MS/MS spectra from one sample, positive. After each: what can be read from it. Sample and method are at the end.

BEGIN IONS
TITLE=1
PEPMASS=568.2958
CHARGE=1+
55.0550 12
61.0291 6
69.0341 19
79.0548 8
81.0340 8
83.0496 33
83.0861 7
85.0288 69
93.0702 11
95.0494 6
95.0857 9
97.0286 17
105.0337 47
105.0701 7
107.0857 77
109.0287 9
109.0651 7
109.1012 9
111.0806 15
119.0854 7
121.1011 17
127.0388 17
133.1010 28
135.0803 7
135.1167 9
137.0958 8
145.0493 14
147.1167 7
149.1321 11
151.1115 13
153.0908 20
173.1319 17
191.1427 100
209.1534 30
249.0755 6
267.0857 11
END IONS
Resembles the [M+NH4]+ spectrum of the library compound (CC(C=CC1(O)C(C)CC(=O)CC1(C)C)OC1OC(COC2OCC(O)C(O)C2O)C(O)C(O)C1O, m/z 538.2858); the precursor differs by +CH2O. Likely C25H42O13, observed as [M+NH4]+. Treat the relationship as a lead only. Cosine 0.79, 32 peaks. Collision energy 27.5.
Peak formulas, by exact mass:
  209.1534: C13H21O2+
  191.1427: C13H19O+
  173.1319: C13H17+
  153.0908: C9H13O2+
  151.1115: C10H15O+
  149.1321: C11H17+
  145.0493: C6H9O4+
  137.0958: C9H13O+
  135.1167: C10H15+
  135.0803: C9H11O+
  133.1010: C10H13+
  127.0388: C6H7O3+
  121.1011: C9H13+
  111.0806: C7H11O+
  109.1012: C8H13+
  109.0651: C7H9O+
  107.0857: C8H11+
  97.0286: C5H5O2+
  95.0857: C7H11+
  95.0494: C6H7O+
  93.0702: C7H9+
  85.0288: C4H5O2+
  83.0496: C5H7O+
  79.0548: C6H7+
  69.0341: C4H5O+
  55.0550: C4H7+

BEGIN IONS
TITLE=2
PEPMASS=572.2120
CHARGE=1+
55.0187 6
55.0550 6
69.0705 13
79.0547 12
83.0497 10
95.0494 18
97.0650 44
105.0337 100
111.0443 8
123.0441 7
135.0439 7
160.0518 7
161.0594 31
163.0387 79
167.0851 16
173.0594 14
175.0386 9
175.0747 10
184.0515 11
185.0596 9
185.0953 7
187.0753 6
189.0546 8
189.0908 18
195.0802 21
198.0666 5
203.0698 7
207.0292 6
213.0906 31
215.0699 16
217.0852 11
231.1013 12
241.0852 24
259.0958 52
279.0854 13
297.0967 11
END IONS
Ion C29H34NO11+, likely [M+NH4]+ of C29H30O11; structure open. (p = 0.97). Collision energy 27.5.
Peak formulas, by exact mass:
  297.0967: C14H17O7+
  259.0958: C15H15O4+
  231.1013: C14H15O3+
  217.0852: C13H13O3+
  215.0699: C13H11O3+
  213.0906: C14H13O2+
  207.0292: C10H7O5+
  203.0698: C12H11O3+
  195.0802: C14H11O+
  189.0908: C12H13O2+
  189.0546: C11H9O3+
  187.0753: C12H11O2+
  185.0596: C12H9O2+
  184.0515: C12H8O2+•
  175.0747: C11H11O2+
  175.0386: C10H7O3+
  173.0594: C11H9O2+
  167.0851: C13H11+
  163.0387: C9H7O3+
  161.0594: C10H9O2+
  135.0439: C8H7O2+
  123.0441: C7H7O2+
  111.0443: C6H7O2+
  105.0337: C7H5O+
  97.0650: C6H9O+
  95.0494: C6H7O+
  83.0497: C5H7O+
  79.0547: C6H7+
  69.0705: C5H9+
  55.0550: C4H7+
  55.0187: C3H3O+

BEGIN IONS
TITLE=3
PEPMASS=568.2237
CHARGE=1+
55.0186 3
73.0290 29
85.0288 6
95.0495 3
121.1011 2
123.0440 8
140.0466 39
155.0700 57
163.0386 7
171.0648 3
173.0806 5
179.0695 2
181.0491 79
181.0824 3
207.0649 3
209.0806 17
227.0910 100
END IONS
Ion C23H38NO15+, likely [M+NH4]+ of C23H34O15; structure open. (p = 0.81). Collision energy 27.5.
Peak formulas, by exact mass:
  227.0910: C11H15O5+
  209.0806: C11H13O4+
  181.0491: C9H9O4+
  173.0806: C8H13O4+
  163.0386: C9H7O3+
  155.0700: C8H11O3+
  140.0466: C7H8O3+•
  123.0440: C7H7O2+
  85.0288: C4H5O2+
  73.0290: C3H5O2+

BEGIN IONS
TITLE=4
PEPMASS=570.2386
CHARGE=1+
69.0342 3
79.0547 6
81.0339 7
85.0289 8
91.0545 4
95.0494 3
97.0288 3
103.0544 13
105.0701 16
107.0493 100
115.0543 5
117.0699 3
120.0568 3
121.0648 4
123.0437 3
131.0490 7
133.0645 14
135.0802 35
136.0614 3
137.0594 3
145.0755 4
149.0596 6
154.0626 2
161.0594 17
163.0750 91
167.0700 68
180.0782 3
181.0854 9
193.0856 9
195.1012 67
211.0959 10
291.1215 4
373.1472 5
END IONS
Ion C23H40NO15+, likely [M+NH4]+ of C23H36O15; structure open. (p = 0.99). Collision energy 27.5.
Peak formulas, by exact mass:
  211.0959: C11H15O4+
  195.1012: C11H15O3+
  193.0856: C11H13O3+
  181.0854: C10H13O3+
  167.0700: C9H11O3+
  163.0750: C10H11O2+
  161.0594: C10H9O2+
  149.0596: C9H9O2+
  135.0802: C9H11O+
  133.0645: C9H9O+
  131.0490: C9H7O+
  115.0543: C9H7+
  107.0493: C7H7O+
  105.0701: C8H9+
  103.0544: C8H7+
  91.0545: C7H7+
  85.0289: C4H5O2+
  81.0339: C5H5O+
  79.0547: C6H7+

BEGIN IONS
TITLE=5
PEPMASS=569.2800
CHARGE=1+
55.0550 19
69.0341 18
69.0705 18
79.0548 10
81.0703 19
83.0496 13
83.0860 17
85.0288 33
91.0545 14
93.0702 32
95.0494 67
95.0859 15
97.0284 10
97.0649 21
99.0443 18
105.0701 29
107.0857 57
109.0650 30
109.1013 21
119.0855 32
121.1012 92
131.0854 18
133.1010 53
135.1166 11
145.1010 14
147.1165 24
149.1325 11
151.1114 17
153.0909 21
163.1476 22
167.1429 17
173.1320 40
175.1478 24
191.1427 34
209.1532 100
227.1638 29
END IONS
The ion is C25H45O14+. (p = 0.99). Collision energy 27.5.
Peak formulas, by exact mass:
  227.1638: C13H23O3+
  209.1532: C13H21O2+
  191.1427: C13H19O+
  175.1478: C13H19+
  173.1320: C13H17+
  167.1429: C11H19O+
  163.1476: C12H19+
  153.0909: C9H13O2+
  151.1114: C10H15O+
  149.1325: C11H17+
  147.1165: C11H15+
  145.1010: C11H13+
  135.1166: C10H15+
  133.1010: C10H13+
  131.0854: C10H11+
  121.1012: C9H13+
  119.0855: C9H11+
  109.1013: C8H13+
  109.0650: C7H9O+
  107.0857: C8H11+
  105.0701: C8H9+
  99.0443: C5H7O2+
  97.0649: C6H9O+
  97.0284: C5H5O2+
  95.0859: C7H11+
  95.0494: C6H7O+
  93.0702: C7H9+
  91.0545: C7H7+
  85.0288: C4H5O2+
  83.0860: C6H11+
  83.0496: C5H7O+
  81.0703: C6H9+
  79.0548: C6H7+
  69.0705: C5H9+
  69.0341: C4H5O+
  55.0550: C4H7+

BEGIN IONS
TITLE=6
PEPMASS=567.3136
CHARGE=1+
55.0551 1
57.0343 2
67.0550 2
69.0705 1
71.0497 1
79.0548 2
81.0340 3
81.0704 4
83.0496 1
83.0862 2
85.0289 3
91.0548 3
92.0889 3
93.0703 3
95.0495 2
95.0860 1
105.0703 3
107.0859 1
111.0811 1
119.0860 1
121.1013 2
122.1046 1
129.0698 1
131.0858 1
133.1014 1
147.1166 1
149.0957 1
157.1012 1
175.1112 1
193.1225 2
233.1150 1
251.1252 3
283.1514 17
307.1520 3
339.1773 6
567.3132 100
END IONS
Ion C28H48NaO10+, likely [M+Na]+ of C28H48O10; structure open. (p = 0.94). Collision energy 27.5.
Peak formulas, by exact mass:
  567.3132: precursor
  339.1773: C16H28NaO6+
  307.1520: C15H24NaO5+
  283.1514: C13H24NaO5+
  251.1252: C12H20NaO4+
  233.1150: C12H18NaO3+
  193.1225: C12H17O2+
  175.1112: C12H15O+
  157.1012: C12H13+
  149.0957: C10H13O+
  147.1166: C11H15+
  133.1014: C10H13+
  131.0858: C10H11+
  121.1013: C9H13+
  119.0860: C9H11+
  107.0859: C8H11+
  105.0703: C8H9+
  95.0860: C7H11+
  95.0495: C6H7O+
  93.0703: C7H9+
  91.0548: C7H7+
  85.0289: C4H5O2+
  83.0862: C6H11+
  81.0704: C6H9+
  81.0340: C5H5O+
  79.0548: C6H7+
  71.0497: C4H7O+
  69.0705: C5H9+
  67.0550: C5H7+
  57.0343: C3H5O+
  55.0551: C4H7+

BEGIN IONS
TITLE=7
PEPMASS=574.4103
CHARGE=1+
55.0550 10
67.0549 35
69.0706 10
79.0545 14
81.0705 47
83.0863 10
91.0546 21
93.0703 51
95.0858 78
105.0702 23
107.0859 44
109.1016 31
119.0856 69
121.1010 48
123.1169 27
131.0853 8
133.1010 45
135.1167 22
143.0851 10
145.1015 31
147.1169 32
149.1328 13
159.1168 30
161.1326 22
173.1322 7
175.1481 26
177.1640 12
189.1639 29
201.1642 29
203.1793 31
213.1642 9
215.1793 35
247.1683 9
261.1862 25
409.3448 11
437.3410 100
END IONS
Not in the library, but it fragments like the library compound (C=C(C)C1CCC2(C(=O)OCC(N)(CO)CO)CCC3(C)C(CCC4C5(C)CCC(OC(C)=O)C(C)(C)C5CCC43C)C12) offset by -28.0313 = -C2H4. Formula C34H55NO6, [M+H]+. The scaffold is a hypothesis. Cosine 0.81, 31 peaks. Collision energy 27.5.
Peak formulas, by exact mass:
  215.1793: C16H23+
  203.1793: C15H23+
  201.1642: C15H21+
  189.1639: C14H21+
  177.1640: C13H21+
  175.1481: C13H19+
  173.1322: C13H17+
  161.1326: C12H17+
  159.1168: C12H15+
  149.1328: C11H17+
  147.1169: C11H15+
  145.1015: C11H13+
  143.0851: C11H11+
  135.1167: C10H15+
  133.1010: C10H13+
  131.0853: C10H11+
  123.1169: C9H15+
  121.1010: C9H13+
  119.0856: C9H11+
  109.1016: C8H13+
  107.0859: C8H11+
  105.0702: C8H9+
  95.0858: C7H11+
  93.0703: C7H9+
  91.0546: C7H7+
  83.0863: C6H11+
  81.0705: C6H9+
  79.0545: C6H7+
  69.0706: C5H9+
  67.0549: C5H7+
  55.0550: C4H7+

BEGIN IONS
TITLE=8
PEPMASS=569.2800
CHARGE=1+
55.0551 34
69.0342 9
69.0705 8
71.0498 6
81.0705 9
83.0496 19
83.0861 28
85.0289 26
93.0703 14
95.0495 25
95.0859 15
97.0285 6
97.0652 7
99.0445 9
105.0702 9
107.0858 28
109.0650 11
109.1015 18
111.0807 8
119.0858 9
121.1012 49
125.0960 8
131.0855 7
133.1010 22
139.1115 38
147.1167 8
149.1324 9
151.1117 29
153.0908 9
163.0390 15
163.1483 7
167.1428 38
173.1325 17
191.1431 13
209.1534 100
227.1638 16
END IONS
The ion is C25H45O14+. (p = 0.99). Collision energy 27.5.
Peak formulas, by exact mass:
  227.1638: C13H23O3+
  209.1534: C13H21O2+
  191.1431: C13H19O+
  173.1325: C13H17+
  167.1428: C11H19O+
  163.1483: C12H19+
  163.0390: C9H7O3+
  153.0908: C9H13O2+
  151.1117: C10H15O+
  149.1324: C11H17+
  147.1167: C11H15+
  139.1115: C9H15O+
  133.1010: C10H13+
  131.0855: C10H11+
  125.0960: C8H13O+
  121.1012: C9H13+
  119.0858: C9H11+
  111.0807: C7H11O+
  109.1015: C8H13+
  109.0650: C7H9O+
  107.0858: C8H11+
  105.0702: C8H9+
  99.0445: C5H7O2+
  97.0652: C6H9O+
  97.0285: C5H5O2+
  95.0859: C7H11+
  95.0495: C6H7O+
  93.0703: C7H9+
  85.0289: C4H5O2+
  83.0861: C6H11+
  83.0496: C5H7O+
  81.0705: C6H9+
  71.0498: C4H7O+
  69.0705: C5H9+
  69.0342: C4H5O+
  55.0551: C4H7+

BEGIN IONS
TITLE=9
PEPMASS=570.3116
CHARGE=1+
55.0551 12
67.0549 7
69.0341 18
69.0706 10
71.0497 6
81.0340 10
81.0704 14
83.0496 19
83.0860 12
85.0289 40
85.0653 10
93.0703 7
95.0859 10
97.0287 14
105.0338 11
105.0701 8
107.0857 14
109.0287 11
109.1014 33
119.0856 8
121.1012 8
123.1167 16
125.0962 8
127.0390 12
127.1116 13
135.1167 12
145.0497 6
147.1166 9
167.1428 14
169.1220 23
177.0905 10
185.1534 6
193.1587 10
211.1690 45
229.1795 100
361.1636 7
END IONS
Ion C25H48NO13+, likely [M+NH4]+ of C25H44O13; structure open. (p = 0.97). Collision energy 27.5.
Peak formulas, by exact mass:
  229.1795: C13H25O3+
  211.1690: C13H23O2+
  193.1587: C13H21O+
  185.1534: C11H21O2+
  177.0905: C11H13O2+
  169.1220: C10H17O2+
  167.1428: C11H19O+
  147.1166: C11H15+
  145.0497: C6H9O4+
  135.1167: C10H15+
  127.1116: C8H15O+
  127.0390: C6H7O3+
  125.0962: C8H13O+
  123.1167: C9H15+
  121.1012: C9H13+
  119.0856: C9H11+
  109.1014: C8H13+
  109.0287: C6H5O2+
  107.0857: C8H11+
  105.0701: C8H9+
  105.0338: C7H5O+
  97.0287: C5H5O2+
  95.0859: C7H11+
  93.0703: C7H9+
  85.0653: C5H9O+
  85.0289: C4H5O2+
  83.0860: C6H11+
  83.0496: C5H7O+
  81.0704: C6H9+
  81.0340: C5H5O+
  71.0497: C4H7O+
  69.0706: C5H9+
  69.0341: C4H5O+
  67.0549: C5H7+
  55.0551: C4H7+

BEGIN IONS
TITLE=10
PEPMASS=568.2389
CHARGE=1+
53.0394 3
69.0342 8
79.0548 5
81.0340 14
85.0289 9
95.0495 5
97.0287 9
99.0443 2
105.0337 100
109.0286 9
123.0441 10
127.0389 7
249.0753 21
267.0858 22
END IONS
Ion C27H38NO12+, likely [M+NH4]+ of C27H34O12; structure open. (p = 0.99). Collision energy 27.5.
Peak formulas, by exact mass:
  267.0858: C13H15O6+
  249.0753: C13H13O5+
  127.0389: C6H7O3+
  123.0441: C7H7O2+
  109.0286: C6H5O2+
  105.0337: C7H5O+
  97.0287: C5H5O2+
  95.0495: C6H7O+
  85.0289: C4H5O2+
  81.0340: C5H5O+
  79.0548: C6H7+
  69.0342: C4H5O+
Candidates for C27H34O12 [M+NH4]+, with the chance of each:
  O=C(OCC1OC(OCC2OC(OCCc3ccccc3)C(O)C(O)C2O)C(O)C(O)C1O)c1ccccc1 (in silico) (13%)
  something else (87%)

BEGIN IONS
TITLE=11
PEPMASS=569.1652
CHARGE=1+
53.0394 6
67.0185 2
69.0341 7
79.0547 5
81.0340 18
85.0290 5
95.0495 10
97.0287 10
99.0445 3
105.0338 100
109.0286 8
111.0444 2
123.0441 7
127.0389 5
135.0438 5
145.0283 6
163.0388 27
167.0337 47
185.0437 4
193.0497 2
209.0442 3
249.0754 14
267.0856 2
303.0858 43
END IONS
The ion is C29H29O12+. Class: Flavonoids. (p = 1.00). Collision energy 27.5.
Peak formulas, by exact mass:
  303.0858: C16H15O6+
  249.0754: C13H13O5+
  185.0437: C8H9O5+
  167.0337: C8H7O4+
  163.0388: C9H7O3+
  145.0283: C9H5O2+
  135.0438: C8H7O2+
  127.0389: C6H7O3+
  123.0441: C7H7O2+
  109.0286: C6H5O2+
  105.0338: C7H5O+
  97.0287: C5H5O2+
  95.0495: C6H7O+
  85.0290: C4H5O2+
  81.0340: C5H5O+
  79.0547: C6H7+
  69.0341: C4H5O+
  53.0394: C4H5+

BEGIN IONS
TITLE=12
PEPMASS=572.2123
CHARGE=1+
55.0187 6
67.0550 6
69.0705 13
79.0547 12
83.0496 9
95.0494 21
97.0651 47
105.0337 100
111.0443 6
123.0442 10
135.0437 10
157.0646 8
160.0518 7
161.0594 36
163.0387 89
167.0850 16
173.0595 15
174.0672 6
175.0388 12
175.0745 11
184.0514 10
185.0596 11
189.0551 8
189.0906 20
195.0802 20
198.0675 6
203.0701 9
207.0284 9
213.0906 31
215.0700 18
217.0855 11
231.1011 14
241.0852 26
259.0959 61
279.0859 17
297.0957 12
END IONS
Ion C29H34NO11+, likely [M+NH4]+ of C29H30O11; structure open. (p = 0.97). Collision energy 27.5.
Peak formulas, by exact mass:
  279.0859: C14H15O6+
  259.0959: C15H15O4+
  231.1011: C14H15O3+
  217.0855: C13H13O3+
  215.0700: C13H11O3+
  213.0906: C14H13O2+
  207.0284: C10H7O5+
  203.0701: C12H11O3+
  195.0802: C14H11O+
  189.0906: C12H13O2+
  189.0551: C11H9O3+
  185.0596: C12H9O2+
  184.0514: C12H8O2+•
  175.0388: C10H7O3+
  173.0595: C11H9O2+
  167.0850: C13H11+
  163.0387: C9H7O3+
  161.0594: C10H9O2+
  157.0646: C11H9O+
  135.0437: C8H7O2+
  123.0442: C7H7O2+
  111.0443: C6H7O2+
  105.0337: C7H5O+
  97.0651: C6H9O+
  95.0494: C6H7O+
  83.0496: C5H7O+
  79.0547: C6H7+
  69.0705: C5H9+
  67.0550: C5H7+
  55.0187: C3H3O+

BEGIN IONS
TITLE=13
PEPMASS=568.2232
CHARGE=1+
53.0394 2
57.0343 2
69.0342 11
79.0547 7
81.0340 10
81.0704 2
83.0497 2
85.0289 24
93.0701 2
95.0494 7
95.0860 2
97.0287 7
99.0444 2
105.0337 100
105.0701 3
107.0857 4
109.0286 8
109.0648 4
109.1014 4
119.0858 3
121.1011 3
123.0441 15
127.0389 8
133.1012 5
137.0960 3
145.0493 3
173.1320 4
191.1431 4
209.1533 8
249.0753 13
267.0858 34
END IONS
Ion formula probably C23H38NO15+. (p = 0.59). Collision energy 27.5.
Peak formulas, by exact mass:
  267.0858: C13H15O6+
  249.0753: C13H13O5+
  209.1533: C13H21O2+
  173.1320: C13H17+
  133.1012: C10H13+
  127.0389: C6H7O3+
  123.0441: C7H7O2+
  109.1014: C8H13+
  109.0286: C6H5O2+
  107.0857: C8H11+
  105.0337: C7H5O+
  97.0287: C5H5O2+
  95.0494: C6H7O+
  85.0289: C4H5O2+
  81.0340: C5H5O+
  79.0547: C6H7+
  69.0342: C4H5O+

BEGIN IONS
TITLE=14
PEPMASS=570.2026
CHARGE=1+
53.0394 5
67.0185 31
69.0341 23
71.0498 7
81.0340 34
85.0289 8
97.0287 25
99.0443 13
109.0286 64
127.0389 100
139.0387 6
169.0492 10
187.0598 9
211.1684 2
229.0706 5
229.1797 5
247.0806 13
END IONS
The ion is C22H36NO16+. (p = 0.99). Collision energy 27.5.
Peak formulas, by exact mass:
  247.0806: C10H15O7+
  229.1797: C13H25O3+
  229.0706: C10H13O6+
  187.0598: C8H11O5+
  169.0492: C8H9O4+
  139.0387: C7H7O3+
  127.0389: C6H7O3+
  109.0286: C6H5O2+
  99.0443: C5H7O2+
  97.0287: C5H5O2+
  85.0289: C4H5O2+
  81.0340: C5H5O+
  71.0498: C4H7O+
  69.0341: C4H5O+
  67.0185: C4H3O+
  53.0394: C4H5+

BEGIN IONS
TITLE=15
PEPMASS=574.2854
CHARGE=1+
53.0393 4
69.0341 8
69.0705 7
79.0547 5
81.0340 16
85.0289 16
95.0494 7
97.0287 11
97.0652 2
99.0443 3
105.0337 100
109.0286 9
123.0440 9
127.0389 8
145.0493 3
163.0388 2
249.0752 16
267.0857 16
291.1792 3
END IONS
Ion C27H44NO12+, likely [M+NH4]+ of C27H40O12; structure open. (p = 0.97). Collision energy 27.5.
Peak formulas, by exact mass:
  267.0857: C13H15O6+
  249.0752: C13H13O5+
  127.0389: C6H7O3+
  123.0440: C7H7O2+
  109.0286: C6H5O2+
  105.0337: C7H5O+
  97.0287: C5H5O2+
  95.0494: C6H7O+
  85.0289: C4H5O2+
  81.0340: C5H5O+
  79.0547: C6H7+
  69.0705: C5H9+
  69.0341: C4H5O+

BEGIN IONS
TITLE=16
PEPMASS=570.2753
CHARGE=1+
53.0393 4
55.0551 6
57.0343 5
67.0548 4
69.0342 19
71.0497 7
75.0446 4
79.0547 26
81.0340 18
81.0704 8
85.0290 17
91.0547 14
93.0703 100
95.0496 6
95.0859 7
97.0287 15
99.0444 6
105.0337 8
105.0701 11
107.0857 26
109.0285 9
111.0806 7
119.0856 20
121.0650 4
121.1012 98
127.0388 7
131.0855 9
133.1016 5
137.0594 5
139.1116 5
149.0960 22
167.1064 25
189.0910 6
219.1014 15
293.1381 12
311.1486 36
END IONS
Ion C24H44NO14+, likely [M+NH4]+ of C24H40O14; structure open. (p = 0.97). Collision energy 27.5.
Peak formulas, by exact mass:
  311.1486: C16H23O6+
  293.1381: C16H21O5+
  219.1014: C13H15O3+
  189.0910: C12H13O2+
  167.1064: C10H15O2+
  149.0960: C10H13O+
  139.1116: C9H15O+
  137.0594: C8H9O2+
  133.1016: C10H13+
  131.0855: C10H11+
  127.0388: C6H7O3+
  121.1012: C9H13+
  121.0650: C8H9O+
  119.0856: C9H11+
  111.0806: C7H11O+
  109.0285: C6H5O2+
  107.0857: C8H11+
  105.0701: C8H9+
  105.0337: C7H5O+
  99.0444: C5H7O2+
  97.0287: C5H5O2+
  95.0859: C7H11+
  95.0496: C6H7O+
  93.0703: C7H9+
  91.0547: C7H7+
  85.0290: C4H5O2+
  81.0704: C6H9+
  81.0340: C5H5O+
  79.0547: C6H7+
  75.0446: C3H7O2+
  71.0497: C4H7O+
  69.0342: C4H5O+
  57.0343: C3H5O+
  55.0551: C4H7+

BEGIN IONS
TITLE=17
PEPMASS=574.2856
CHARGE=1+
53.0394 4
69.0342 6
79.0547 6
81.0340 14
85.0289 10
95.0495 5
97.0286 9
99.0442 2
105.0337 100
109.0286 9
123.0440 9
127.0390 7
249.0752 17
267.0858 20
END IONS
Ion C27H44NO12+, likely [M+NH4]+ of C27H40O12; structure open. (p = 0.98). Collision energy 27.5.
Peak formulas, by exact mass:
  267.0858: C13H15O6+
  249.0752: C13H13O5+
  127.0390: C6H7O3+
  123.0440: C7H7O2+
  109.0286: C6H5O2+
  105.0337: C7H5O+
  97.0286: C5H5O2+
  95.0495: C6H7O+
  85.0289: C4H5O2+
  81.0340: C5H5O+
  79.0547: C6H7+
  69.0342: C4H5O+
  53.0394: C4H5+

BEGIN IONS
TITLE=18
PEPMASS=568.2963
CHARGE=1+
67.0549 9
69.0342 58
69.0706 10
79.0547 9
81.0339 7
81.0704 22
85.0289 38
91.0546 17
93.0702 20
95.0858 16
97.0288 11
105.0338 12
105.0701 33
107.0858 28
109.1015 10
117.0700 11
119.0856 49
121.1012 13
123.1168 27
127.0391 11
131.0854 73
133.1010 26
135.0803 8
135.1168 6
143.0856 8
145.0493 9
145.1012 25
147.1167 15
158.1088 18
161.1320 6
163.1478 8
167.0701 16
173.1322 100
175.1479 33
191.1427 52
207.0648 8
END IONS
Ion C25H46NO13+, likely [M+NH4]+ of C25H42O13; structure open. (p = 0.96). Collision energy 27.5.
Peak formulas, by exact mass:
  207.0648: C11H11O4+
  191.1427: C13H19O+
  175.1479: C13H19+
  173.1322: C13H17+
  167.0701: C9H11O3+
  163.1478: C12H19+
  161.1320: C12H17+
  158.1088: C12H14+•
  147.1167: C11H15+
  145.1012: C11H13+
  145.0493: C6H9O4+
  143.0856: C11H11+
  135.1168: C10H15+
  135.0803: C9H11O+
  133.1010: C10H13+
  131.0854: C10H11+
  127.0391: C6H7O3+
  123.1168: C9H15+
  121.1012: C9H13+
  119.0856: C9H11+
  117.0700: C9H9+
  109.1015: C8H13+
  107.0858: C8H11+
  105.0701: C8H9+
  105.0338: C7H5O+
  97.0288: C5H5O2+
  95.0858: C7H11+
  93.0702: C7H9+
  91.0546: C7H7+
  85.0289: C4H5O2+
  81.0704: C6H9+
  81.0339: C5H5O+
  79.0547: C6H7+
  69.0706: C5H9+
  69.0342: C4H5O+
  67.0549: C5H7+

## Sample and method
Species named by the depositors: Prunus persica
Mass spectrometer: Q Exactive
Study: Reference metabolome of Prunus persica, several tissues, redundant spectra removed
